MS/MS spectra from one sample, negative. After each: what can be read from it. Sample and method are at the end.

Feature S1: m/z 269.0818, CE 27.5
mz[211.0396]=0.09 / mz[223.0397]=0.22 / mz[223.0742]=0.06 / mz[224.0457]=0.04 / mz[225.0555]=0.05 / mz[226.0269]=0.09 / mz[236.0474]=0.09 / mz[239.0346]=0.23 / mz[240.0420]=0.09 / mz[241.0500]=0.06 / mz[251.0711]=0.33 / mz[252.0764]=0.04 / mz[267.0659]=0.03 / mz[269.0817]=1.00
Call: Ion formula C16H13O4-; adduct and structure open.
Annotated peaks: 269.0817 C16H13O4- precursor; 251.0711 C16H11O3- (H2O lost); 241.0500 C14H9O4- (C2H4 lost); 236.0474 C15H8O3-•; 225.0555 C14H9O3- (C2H4O lost); 211.0396 C13H7O3- (C3H6O lost)

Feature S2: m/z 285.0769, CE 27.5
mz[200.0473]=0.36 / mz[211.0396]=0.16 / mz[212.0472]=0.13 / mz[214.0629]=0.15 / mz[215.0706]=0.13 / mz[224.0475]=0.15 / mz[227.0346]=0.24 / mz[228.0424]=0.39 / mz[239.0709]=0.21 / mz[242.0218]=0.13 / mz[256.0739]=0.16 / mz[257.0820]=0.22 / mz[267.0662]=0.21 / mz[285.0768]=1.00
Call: Ion formula C16H13O5-; adduct and structure open.
Annotated peaks: 285.0768 C16H13O5- precursor; 267.0662 C16H11O4- (H2O lost); 257.0820 C15H13O4- (CO lost); 256.0739 C15H12O4-•; 239.0709 C15H11O3- (CH2O2 lost); 228.0424 C13H8O4-•; 227.0346 C13H7O4- (C3H6O lost); 224.0475 C14H8O3-•; 215.0706 C13H11O3- (C3H2O2 lost); 214.0629 C13H10O3-•; 212.0472 C13H8O3-•; 211.0396 C13H7O3- (C3H6O2 lost); 200.0473 C12H8O3-•

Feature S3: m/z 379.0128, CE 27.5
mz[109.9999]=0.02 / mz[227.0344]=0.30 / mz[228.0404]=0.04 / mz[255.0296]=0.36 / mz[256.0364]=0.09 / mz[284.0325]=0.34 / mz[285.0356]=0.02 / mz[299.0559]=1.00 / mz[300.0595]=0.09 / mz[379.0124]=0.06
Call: Likely formula C16H12O9S ([M-H]-, ion C16H11O9S-). Likely class: Flavonoids.
Annotated peaks: 379.0124 C16H11O9S- precursor; 299.0559 C16H11O6- (SO3 lost); 284.0325 C15H8O6-•; 227.0344 C13H7O4-
Structure candidates for C16H12O9S [M-H]-, most likely first: COc1c(-c2ccc(O)cc2)oc2cc(OS(=O)(=O)O)cc(O)c2c1=O (in silico) (13%); other (87%)

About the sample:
Study organism: Carya illinoinensis
Acquired on: Q Exactive
Study: Reference metabolome of Carya illinoinensis, several tissues, redundant spectra removed
